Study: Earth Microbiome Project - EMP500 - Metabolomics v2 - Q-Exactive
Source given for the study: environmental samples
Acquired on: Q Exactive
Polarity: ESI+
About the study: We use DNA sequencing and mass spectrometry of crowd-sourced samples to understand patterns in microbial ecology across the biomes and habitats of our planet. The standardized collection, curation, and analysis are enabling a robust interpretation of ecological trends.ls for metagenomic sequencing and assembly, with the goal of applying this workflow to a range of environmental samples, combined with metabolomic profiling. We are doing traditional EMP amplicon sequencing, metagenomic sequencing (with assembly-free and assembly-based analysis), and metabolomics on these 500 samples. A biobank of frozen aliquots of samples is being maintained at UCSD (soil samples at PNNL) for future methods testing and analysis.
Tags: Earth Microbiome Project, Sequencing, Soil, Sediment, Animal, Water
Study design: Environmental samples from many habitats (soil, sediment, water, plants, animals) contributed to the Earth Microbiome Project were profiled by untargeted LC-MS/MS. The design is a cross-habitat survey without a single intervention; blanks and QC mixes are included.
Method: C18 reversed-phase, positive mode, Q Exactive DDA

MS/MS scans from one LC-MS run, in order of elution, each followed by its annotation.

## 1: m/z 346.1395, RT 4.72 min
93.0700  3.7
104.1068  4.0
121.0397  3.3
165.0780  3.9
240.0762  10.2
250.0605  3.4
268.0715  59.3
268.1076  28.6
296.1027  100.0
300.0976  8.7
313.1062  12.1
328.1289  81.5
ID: Ion C17H20N3O5+, likely [M+H]+ of C17H19N3O5; structure open. Confidence 0.76.
Peak assignments: 104.1068: C5H14NO+; 240.0762: C13H10N3O2+; 268.0715: C14H10N3O3+; 268.1076: C15H14N3O2+; 296.1027: C16H14N3O3+; 300.0976: C15H14N3O4+; 313.1062: C16H15N3O4+•; 328.1289: C17H18N3O4+

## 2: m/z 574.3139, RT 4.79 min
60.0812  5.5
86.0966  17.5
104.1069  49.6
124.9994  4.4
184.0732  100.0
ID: Ion formula C28H49NO9P+; adduct and structure open. Confidence 1.00.
Peak assignments: 60.0812: C3H10N+; 86.0966: C5H12N+; 104.1069: C5H14NO+; 124.9994: C2H6O4P+; 184.0732: C5H15NO4P+

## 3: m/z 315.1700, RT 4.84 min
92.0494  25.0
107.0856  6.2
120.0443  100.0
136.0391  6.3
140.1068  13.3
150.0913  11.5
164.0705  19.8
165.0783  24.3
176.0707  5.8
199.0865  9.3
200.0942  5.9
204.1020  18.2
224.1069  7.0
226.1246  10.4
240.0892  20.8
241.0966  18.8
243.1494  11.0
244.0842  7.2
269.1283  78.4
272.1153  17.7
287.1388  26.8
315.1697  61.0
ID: Ion formula probably C18H23N2O3+. Confidence 0.70.
Peak assignments: 92.0494: C6H6N+; 107.0856: C8H11+; 120.0443: C7H6NO+; 136.0391: C7H6NO2+; 140.1068: C8H14NO+; 150.0913: C9H12NO+; 164.0705: C9H10NO2+; 165.0783: C9H11NO2+•; 176.0707: C10H10NO2+; 199.0865: C12H11N2O+; 204.1020: C12H14NO2+; 224.1069: C15H14NO+; 240.0892: C14H12N2O2+•; 241.0966: C14H13N2O2+; 243.1494: C15H19N2O+; 269.1283: C16H17N2O2+; 272.1153: C15H16N2O3+•; 287.1388: C16H19N2O3+; 315.1697: C18H23N2O3+ (precursor)

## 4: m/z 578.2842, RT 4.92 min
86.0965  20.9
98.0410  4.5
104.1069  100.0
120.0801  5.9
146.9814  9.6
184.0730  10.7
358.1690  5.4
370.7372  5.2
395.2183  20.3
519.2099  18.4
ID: Ion formula C28H46NNaO8P+; adduct and structure open. Another ion of the same compound would help confirm this. Confidence 0.92.
Peak assignments: 86.0965: C5H12N+; 104.1069: C5H14NO+; 120.0801: C8H10N+; 146.9814: C2H5NaO4P+; 519.2099: C25H37NaO8P+

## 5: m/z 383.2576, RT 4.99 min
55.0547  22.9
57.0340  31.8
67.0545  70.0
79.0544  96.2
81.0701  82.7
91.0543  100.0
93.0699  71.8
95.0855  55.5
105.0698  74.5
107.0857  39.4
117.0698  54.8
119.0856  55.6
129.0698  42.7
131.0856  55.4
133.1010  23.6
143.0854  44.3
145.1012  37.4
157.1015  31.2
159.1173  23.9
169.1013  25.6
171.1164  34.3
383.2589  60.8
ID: Ion formula C25H35O3+; adduct and structure open. Confidence 0.95.
Peak assignments: 55.0547: C4H7+; 57.0340: C3H5O+; 67.0545: C5H7+; 79.0544: C6H7+; 81.0701: C6H9+; 91.0543: C7H7+; 93.0699: C7H9+; 95.0855: C7H11+; 105.0698: C8H9+; 107.0857: C8H11+; 117.0698: C9H9+; 119.0856: C9H11+; 129.0698: C10H9+; 131.0856: C10H11+; 133.1010: C10H13+; 143.0854: C11H11+; 145.1012: C11H13+; 157.1015: C12H13+; 159.1173: C12H15+; 169.1013: C13H13+; 171.1164: C13H15+; 383.2589: C25H35O3+ (precursor)

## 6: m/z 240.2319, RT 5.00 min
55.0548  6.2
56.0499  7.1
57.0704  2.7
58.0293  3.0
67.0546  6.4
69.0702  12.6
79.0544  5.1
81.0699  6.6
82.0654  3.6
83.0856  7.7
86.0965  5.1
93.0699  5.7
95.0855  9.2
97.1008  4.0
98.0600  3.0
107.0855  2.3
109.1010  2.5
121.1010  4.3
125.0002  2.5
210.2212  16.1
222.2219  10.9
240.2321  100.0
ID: Ion formula C15H30NO+; adduct and structure open. Confidence 1.00.
Peak assignments: 55.0548: C4H7+; 56.0499: C3H6N+; 57.0704: C4H9+; 58.0293: C2H4NO+; 67.0546: C5H7+; 69.0702: C5H9+; 79.0544: C6H7+; 81.0699: C6H9+; 82.0654: C5H8N+; 83.0856: C6H11+; 86.0965: C5H12N+; 93.0699: C7H9+; 95.0855: C7H11+; 97.1008: C7H13+; 98.0600: C5H8NO+; 107.0855: C8H11+; 109.1010: C8H13+; 121.1010: C9H13+; 210.2212: C14H28N+; 222.2219: C15H28N+; 240.2321: C15H30NO+ (precursor)

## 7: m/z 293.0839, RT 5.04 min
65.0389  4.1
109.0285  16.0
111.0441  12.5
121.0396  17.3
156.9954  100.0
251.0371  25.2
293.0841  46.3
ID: Ion formula C15H17O4S+; adduct and structure open. Class: Benzene and substituted derivatives. Confidence 1.00.
Peak assignments: 65.0389: C5H5+; 109.0285: C6H5O2+; 111.0441: C6H7O2+; 156.9954: C6H5O3S+; 251.0371: C12H11O4S+; 293.0841: C15H17O4S+ (precursor)

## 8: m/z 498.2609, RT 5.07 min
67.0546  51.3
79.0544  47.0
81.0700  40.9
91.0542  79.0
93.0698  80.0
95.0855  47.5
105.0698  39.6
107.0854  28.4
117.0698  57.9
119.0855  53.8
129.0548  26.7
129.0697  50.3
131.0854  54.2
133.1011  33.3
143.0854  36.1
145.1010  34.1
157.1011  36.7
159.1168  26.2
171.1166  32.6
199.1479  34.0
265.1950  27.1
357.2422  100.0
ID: Level 3: LPE 20:6 | C25H40NO7P | [M+H]+.
Peak assignments: 67.0546: C5H7+; 79.0544: C6H7+; 81.0700: C6H9+; 91.0542: C7H7+; 93.0698: C7H9+; 95.0855: C7H11+; 105.0698: C8H9+; 107.0854: C8H11+; 117.0698: C9H9+; 119.0855: C9H11+; 129.0548: C6H9O3+; 129.0697: C10H9+; 131.0854: C10H11+; 133.1011: C10H13+; 143.0854: C11H11+; 145.1010: C11H13+; 157.1011: C12H13+; 159.1168: C12H15+; 171.1166: C13H15+; 199.1479: C15H19+; 265.1950: C20H25+; 357.2422: C23H33O3+
